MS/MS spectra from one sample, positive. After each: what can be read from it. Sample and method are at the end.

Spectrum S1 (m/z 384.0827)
+++, above 33% of base peak	138.055; 200.038
++, 8-33%	153.079 [C8H11NO2+•]; 165.091
+, below 8%	122.060 [C7H8NO+]; 201.042; 139.059
Result: Putatively Pantoprazole (C16H15F2N3O4S, [M+H]+): n1ccc(OC)c(OC)c1CS(=O)c1nc2ccc(OC(F)F)cc2[nH]1. (Organoheterocyclic compounds / Benzimidazoles). RT = 3.2 min

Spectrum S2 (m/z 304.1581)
+++, above 33% of base peak	230.121 [C11H20NO2S+ loss of C3H6O2]; 258.152 [C13H24NO2S+ loss of CH2O2]; 304.158 [C14H26NO4S+ precursor]
++, 8-33%	132.012 [C4H6NO2S+]; 184.116 [C10H18NS+]; 187.079 [C9H15O2S+]; 157.105 [C9H17S+]; 259.156; 231.125; 226.126 [C12H20NOS+ loss of C2H6O3]
+, below 8%	109.101 [C8H13+]; 86.006 [C3H4NS+]; 81.070 [C6H9+]
Result: Likely formula C14H25NO4S ([M+H]+, ion C14H26NO4S+). Likely class: Carboxylic acids and derivatives. Estimated probability 0.97. RT = 3.4 min

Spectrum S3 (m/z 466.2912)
+++, above 33% of base peak	466.292 [C24H40N3O6+ precursor]; 110.072 [C5H8N3+]; 156.077 [C6H10N3O2+]
++, 8-33%	420.286 [C23H38N3O4+ loss of CH2O2]; 81.070 [C6H9+]; 112.087 [C5H10N3+]
+, below 8%	159.092 [C10H11N2+]; 81.034 [C5H5O+]; 86.097 [C5H12N+]; 130.065 [C9H8N+]; 95.060 [C5H7N2+]; 255.149 [C16H19N2O+]; 83.086 [C6H11+]; 272.176 [C16H22N3O+]; 95.049 [C6H7O+]; 421.290; 170.060 [C11H8NO+]; 107.086 [C8H11+]; 67.055 [C5H7+]; 147.117 [C11H15+]; 95.086 [C7H11+]; 422.303 [C23H40N3O4+ loss of CO2]
Result: Tentative composition C24H40N3O6+. Estimated probability 0.64. RT = 3.4 min

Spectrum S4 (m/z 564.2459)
+++, above 33% of base peak	70.065 [C4H8N+]; 263.139 [C14H19N2O3+]
++, 8-33%	264.143
+, below 8%	274.119 [C14H16N3O3+]; 143.045 [C5H7N2O3+]; 132.081 [C9H10N+]; 187.087 [C11H11N2O+]; 71.069; 302.114 [C15H16N3O4+]
Result: Ion formula C29H34N5O7+; adduct and structure open. Likely class: Carboxylic acids and derivatives. Estimated probability 1.00. RT = 3.3 min

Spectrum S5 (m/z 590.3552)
+++, above 33% of base peak	229.155 [C11H21N2O3+]; 70.065 [C4H8N+]; 187.145 [C9H19N2O2+]
++, 8-33%	120.081 [C8H10N+]; 215.139 [C10H19N2O3+]; 230.159
+, below 8%	376.223 [C20H30N3O4+]; 86.097 [C5H12N+]
Result: Likely formula C30H47N5O7 ([M+H]+, ion C30H48N5O7+). Likely class: Polypeptides. Estimated probability 0.99. RT = 3.3 min

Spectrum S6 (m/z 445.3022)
+++, above 33% of base peak	86.097 [C5H12N+]; 187.145 [C9H19N2O2+]; 215.139 [C10H19N2O3+]; 231.170 [C11H23N2O3+]
++, 8-33%	159.092 [C10H11N2+]; 72.081 [C4H10N+]; 245.092; 101.071 [C4H9N2O+]; 262.119; 157.134 [C8H17N2O+]; 328.223 [C16H30N3O4+]
+, below 8%	188.148; 70.065 [C4H8N+]; 74.060 [C3H8NO+]; 132.102 [C6H14NO2+]; 232.174; 185.165 [C10H21N2O+]; 173.129 [C8H17N2O2+]; 216.143; 87.100; 197.129 [C10H17N2O2+]; 143.118 [C7H15N2O+]
Result: Likely formula C21H40N4O6 ([M+H]+, ion C21H41N4O6+). Estimated probability 0.96. RT = 2.8 min

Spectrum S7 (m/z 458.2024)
+++, above 33% of base peak	151.076 [C9H11O2+]; 247.133 [C15H19O3+]
++, 8-33%	265.144 [C15H21O4+]; 86.097; 152.079; 141.019 [C6H5O4+]
+, below 8%	248.136
Result: Likely formula C21H28O10 ([M+NH4]+, ion C21H32NO10+). Likely class: Organooxygen compounds. Estimated probability 0.99. RT = 3.2 min.
Candidates for C21H28O10 [M+NH4]+, with the chance of each: gamma-CEHC glucuronide, Cc1c(OC2OC(C(=O)O)C(O)C(O)C2O)cc2c(c1C)OC(C)(CCC(=O)O)CC2, p=45%; none of these, p=55%

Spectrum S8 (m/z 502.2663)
+++, above 33% of base peak	229.155 [C11H21N2O3+]; 70.065 [C4H8N+]
++, 8-33%	230.158; 187.087 [C11H11N2O+]; 246.124 [C13H16N3O2+]
+, below 8%	115.050 [C4H7N2O2+]; 132.081 [C9H10N+]; 274.119 [C14H16N3O3+]
Result: Ion formula C25H36N5O6+; adduct and structure open. Estimated probability 0.98. RT = 3.0 min

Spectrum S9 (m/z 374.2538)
+++, above 33% of base peak	374.254 [C19H36NO6+ precursor]; 135.117 [C10H15+]
++, 8-33%	85.028 [C4H5O2+]; 60.081 [C3H10N+]; 86.097 [C5H12N+]; 153.128 [C10H17O+]; 95.086 [C7H11+]; 69.070 [C5H9+]; 70.065 [C4H8N+]; 297.170 [C16H25O5+ loss of C3H11NO]; 81.070 [C6H9+]; 107.086 [C8H11+]; 225.066; 171.138 [C10H19O2+]; 93.070 [C7H9+]; 120.081 [C8H10N+]; 226.070; 194.082 [C10H12NO3+]; 181.086 [C10H13O3+]
+, below 8%	109.101 [C8H13+]; 161.133 [C12H17+]; 71.049 [C4H7O+]
Result: Lipid: CAR 12:1;O2 (C19H35NO6, [M+H]+). RT = 3.1 min

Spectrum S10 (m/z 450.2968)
+++, above 33% of base peak	450.297 [C24H40N3O5+ precursor]; 110.072 [C5H8N3+]; 156.077 [C6H10N3O2+]
++, 8-33%	404.291 [C23H38N3O3+ loss of CH2O2]; 112.087 [C5H10N3+]
+, below 8%	293.211 [C18H29O3+]; 83.086 [C6H11+]; 133.102 [C10H13+]; 95.060 [C5H7N2+]; 95.086 [C7H11+]; 93.070 [C7H9+]; 109.101 [C8H13+]; 55.055 [C4H7+]; 211.133 [C12H19O3+]; 67.055 [C5H7+]; 151.112 [C10H15O+]; 50.033; 107.086 [C8H11+]; 405.295; 81.070 [C6H9+]; 275.162; 157.080
Result: Tentative composition C24H40N3O5+. Estimated probability 0.58. RT = 3.4 min

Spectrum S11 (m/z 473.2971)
+++, above 33% of base peak	72.081 [C4H10N+]; 215.139 [C10H19N2O3+]; 86.097 [C5H12N+]; 231.171 [C11H23N2O3+]
++, 8-33%	89.060 [C4H9O2+]; 243.134 [C11H19N2O4+]; 197.129 [C10H17N2O2+]; 133.086 [C6H13O3+]
+, below 8%	225.124 [C11H17N2O3+]; 132.102 [C6H14NO2+]; 70.066 [C4H8N+]; 129.066 [C5H9N2O2+]; 216.143; 87.044 [C4H7O2+]; 102.055 [C4H8NO2+]; 73.084; 55.055 [C4H7+]; 84.045 [C4H6NO+]; 342.203 [C16H28N3O5+]; 324.192 [C16H26N3O4+]; 232.174
Result: Likely formula C22H40N4O7 ([M+H]+, ion C22H41N4O7+). Estimated probability 0.94. RT = 2.8 min

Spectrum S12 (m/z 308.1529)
+++, above 33% of base peak	123.117 [C9H15+]; 141.128 [C9H17O+]; 81.070 [C6H9+]
++, 8-33%	67.055 [C5H7+]; 124.120; 59.050 [C3H7O+]
+, below 8%	308.153 [C13H26NO5S+ precursor]; 86.097 [C5H12N+]; 291.126 [C13H23O5S+ loss of NH3]; 142.131; 187.133 [C10H19O3+]; 120.081 [C8H10N+]
Result: Ion formula C13H26NO5S+; adduct and structure open. Estimated probability 0.95. RT = 3.1 min

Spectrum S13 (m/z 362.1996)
+++, above 33% of base peak	122.027 [C3H8NO2S+]; 99.044 [C5H7O2+]; 123.081 [C8H11O+]; 81.070 [C6H9+]; 223.169 [C14H23O2+]; 95.086 [C7H11+]; 291.195; 71.050 [C4H7O+]; 109.101 [C8H13+]; 121.101 [C9H13+]; 141.091 [C8H13O2+]; 93.070 [C7H9+]; 117.055 [C5H9O3+]
++, 8-33%	88.039 [C3H6NO2+]; 67.055 [C5H7+]; 97.065 [C6H9O+]; 107.086 [C8H11+]; 163.148 [C12H19+]; 205.159 [C14H21O+]; 137.097 [C9H13O+]; 119.086 [C9H11+]; 344.189 [C17H30NO4S+ loss of H2O]
Result: Likely formula C17H31NO5S ([M+H]+, ion C17H32NO5S+). Estimated probability 0.72. RT = 3.3 min

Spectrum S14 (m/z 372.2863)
+++, above 33% of base peak	86.097 [C5H12N+]; 199.181 [C11H23N2O+]
++, 8-33%	146.118 [C7H16NO2+]; 227.176 [C12H23N2O2+]; 217.123; 99.044 [C5H7O2+]
+, below 8%	131.071 [C6H11O3+]; 259.202 [C13H27N2O3+]; 87.100; 235.133
Result: Likely formula C19H37N3O4 ([M+H]+, ion C19H38N3O4+). Estimated probability 0.95. RT = 3.4 min

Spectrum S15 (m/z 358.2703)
+++, above 33% of base peak	86.097 [C5H12N+]; 185.165 [C10H21N2O+]; 72.081 [C4H10N+]; 146.118 [C7H16NO2+]
++, 8-33%	213.160 [C11H21N2O2+]; 203.143; 199.181 [C11H23N2O+]; 161.096 [C11H13O+]; 147.081 [C10H11O+]; 189.091 [C12H13O2+]; 259.202 [C13H27N2O3+ loss of C5H9NO]
+, below 8%	70.065 [C4H8N+]; 186.169; 207.102; 87.100; 214.163; 271.123; 147.122; 179.107 [C11H15O2+]
Result: Likely formula C18H35N3O4 ([M+H]+, ion C18H36N3O4+). Likely class: Polypeptides. Estimated probability 0.98. RT = 3.2 min

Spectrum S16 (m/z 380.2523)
+++, above 33% of base peak	380.252 [C18H35N3NaO4+ precursor]; 267.168 [C12H24N2NaO3+]
++, 8-33%	154.084 [C6H13NNaO2+]; 159.092 [C10H11N2+]
+, below 8%	268.172; 164.068 [C7H11NNaO2+]; 120.081 [C8H10N+]; 144.081 [C10H10N+]; 365.150; 170.060 [C11H8NO+]; 130.065 [C9H8N+]; 72.081 [C4H10N+]; 121.084; 132.081 [C9H10N+]; 86.097 [C5H12N+]; 162.055 [C9H8NO2+]
Result: Likely formula C18H35N3O4 ([M+Na]+, ion C18H35N3NaO4+). Estimated probability 0.94. RT = 3.0 min.
Candidates for C18H35N3O4 [M+Na]+, with the chance of each: Leu-Ile-Ile, CCC(C)C(NC(=O)C(NC(=O)C(N)CC(C)C)C(C)CC)C(=O)O, p=4%; Leu-Leu-Ile, CCC(C)C(NC(=O)C(CC(C)C)NC(=O)C(N)CC(C)C)C(=O)O, p=4%; Leu-leu-leu, CC(C)CC(N)C(=O)NC(CC(C)C)C(=O)NC(CC(C)C)C(=O)O, p=4%; Ile-Leu-Ile, CCC(C)C(N)C(=O)NC(CC(C)C)C(=O)NC(C(=O)O)C(C)CC, p=3%; none of these, p=85%

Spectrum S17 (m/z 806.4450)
+++, above 33% of base peak	300.156 [C13H22N3O5+]; 203.103 [C8H15N2O4+]; 70.065 [C4H8N+]
++, 8-33%	247.144 [C14H19N2O2+]; 219.149 [C13H19N2O+]; 120.081 [C8H10N+]; 86.097 [C5H12N+]; 301.159; 72.081 [C4H10N+]
+, below 8%	360.228 [C20H30N3O3+]; 126.055 [C6H8NO2+]; 217.134 [C13H17N2O+]; 233.165 [C14H21N2O+]; 195.113 [C10H15N2O2+]; 245.129 [C14H17N2O2+]; 98.060 [C5H8NO+]
Result: Ion formula C42H60N7O9+; adduct and structure open. Likely class: Polypeptides. Estimated probability 0.99. RT = 3.2 min

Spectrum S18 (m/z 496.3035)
+++, above 33% of base peak	184.074 [C5H15NO4P+]
++, 8-33%	104.107 [C5H14NO+]; 86.097 [C5H12N+]
+, below 8%	125.000 [C2H6O4P+]; 185.077
Result: Lipid PC 15:0 (C23H46NO8P, [M+H]+); chains and positions are not fixed. Estimated probability 0.93. RT = 3.4 min

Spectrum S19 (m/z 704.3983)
+++, above 33% of base peak	263.139 [C14H19N2O3+]; 70.065 [C4H8N+]; 86.097 [C5H12N+]; 157.134 [C8H17N2O+]; 143.118 [C7H15N2O+]; 350.171 [C17H24N3O5+]
++, 8-33%	242.150 [C11H20N3O3+]; 185.129 [C9H17N2O2+]; 157.097 [C7H13N2O2+]; 185.092 [C8H13N2O3+]; 311.172; 258.145 [C11H20N3O4+]; 264.143; 329.182; 327.239 [C16H31N4O3+]; 120.081 [C8H10N+]; 171.113 [C8H15N2O2+]; 240.134 [C11H18N3O3+]
+, below 8%	166.086 [C9H12NO2+]; 201.124 [C9H17N2O3+]; 442.266 [C20H36N5O6+]; 351.175
Result: Likely formula C34H53N7O9 ([M+H]+, ion C34H54N7O9+). Likely class: Polypeptides. Estimated probability 0.99. RT = 3.2 min

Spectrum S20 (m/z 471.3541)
+++, above 33% of base peak	86.097 [C5H12N+]; 199.181 [C11H23N2O+]; 227.176 [C12H23N2O2+]
++, 8-33%	245.186 [C12H25N2O3+]
+, below 8%	87.100; 85.029 [C4H5O2+]; 340.259; 228.179
Result: Likely formula C24H46N4O5 ([M+H]+, ion C24H47N4O5+). Estimated probability 0.98. RT = 3.3 min

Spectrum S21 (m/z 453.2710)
+++, above 33% of base peak	229.155 [C11H21N2O3+]; 70.065 [C4H8N+]
++, 8-33%	230.158
+, below 8%	197.129 [C10H17N2O2+]
Result: Ion formula C22H37N4O6+; adduct and structure open. Estimated probability 1.00. RT = 3.1 min

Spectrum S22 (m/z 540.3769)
+++, above 33% of base peak	229.155 [C11H21N2O3+]; 70.065 [C4H8N+]
++, 8-33%	86.097 [C5H12N+]; 213.160 [C11H21N2O2+]; 185.165 [C10H21N2O+]; 72.081 [C4H10N+]; 244.166 [C11H22N3O3+]; 89.060; 230.159
+, below 8%	129.103 [C6H13N2O+]; 120.081 [C8H10N+]; 133.086; 127.087 [C6H11N2O+]; 147.113 [C6H15N2O2+]; 328.223 [C16H30N3O4+]
Result: Likely formula C27H49N5O6 ([M+H]+, ion C27H50N5O6+). Estimated probability 0.96. RT = 3.0 min

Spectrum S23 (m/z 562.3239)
+++, above 33% of base peak	229.155 [C11H21N2O3+]; 70.065 [C4H8N+]; 120.081 [C8H10N+]
++, 8-33%	159.113 [C7H15N2O2+]; 187.108 [C8H15N2O3+]; 230.158; 376.223 [C20H30N3O4+]
Result: Likely formula C28H43N5O7 ([M+H]+, ion C28H44N5O7+). Likely class: Polypeptides. Estimated probability 1.00. RT = 3.2 min

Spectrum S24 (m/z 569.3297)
+++, above 33% of base peak	101.071 [C4H9N2O+]; 339.167 [C15H23N4O5+]; 89.060 [C4H9O2+]; 86.097 [C5H12N+]; 84.045 [C4H6NO+]; 183.113 [C9H15N2O2+]; 103.039 [C4H7O3+]; 70.065 [C4H8N+]
++, 8-33%	72.081 [C4H10N+]; 133.086 [C6H13O3+]; 87.044 [C4H7O2+]; 211.108 [C10H15N2O3+]; 340.170; 118.086 [C5H12NO2+]; 120.081 [C8H10N+]; 231.171 [C11H23N2O3+]; 111.044 [C6H7O2+]; 228.135 [C10H18N3O3+]; 129.066 [C5H9N2O2+]; 229.155 [C11H21N2O3+]; 95.049 [C6H7O+]; 197.129 [C10H17N2O2+]
Result: Likely formula C26H44N6O8 ([M+H]+, ion C26H45N6O8+). Estimated probability 0.91. RT = 3.0 min.
Candidates for C26H44N6O8 [M+H]+, with the chance of each: CC(C)CC(NC(=O)C(CCC(N)=O)NC(=O)C(NC(=O)C1CCC(=O)N1)C(C)C)C(=O)NC(C(=O)O)C(C)C (in silico), p=7%; CCC(C)C(NC(=O)C(CCC(N)=O)NC(=O)C(NC(=O)C1CCC(=O)N1)C(C)C)C(=O)NC(C(=O)O)C(C)C (in silico), p=4%; none of these, p=89%

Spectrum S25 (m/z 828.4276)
+++, above 33% of base peak	70.065 [C4H8N+]; 86.097 [C5H12N+]; 72.081 [C4H10N+]; 120.081 [C8H10N+]; 244.130 [C10H18N3O4+]
++, 8-33%	110.072 [C5H8N3+]; 136.076 [C8H10NO+]; 84.081 [C5H10N+]; 129.103 [C6H13N2O+]; 147.077 [C5H11N2O3+]; 322.138 [C13H21N3NaO5+]; 229.155 [C11H21N2O3+]; 91.892; 501.284; 74.060 [C3H8NO+]; 121.085; 171.149 [C9H19N2O+]; 711.013; 354.216 [C19H29N3NaO2+]; 159.092 [C10H11N2+]; 204.087 [C8H14NO5+]
+, below 8%	71.069
Result: Likely formula C42H59N7O9 ([M+Na]+, ion C42H59N7NaO9+). Likely class: Polypeptides. This ion alone may not settle the call. Estimated probability 0.92. RT = 3.2 min

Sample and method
Organism or sample type: Homo sapiens
Mass spectrometer: Q Exactive
Study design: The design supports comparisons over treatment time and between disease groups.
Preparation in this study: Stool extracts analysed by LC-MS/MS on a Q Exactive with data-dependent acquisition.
Run details: time: week 1; clinical group: Crohn's disease; material: feces
Title: Untargeted Metabolomics Samples UCSD
Keywords: untargeted metabolomics, LCMS
Accession: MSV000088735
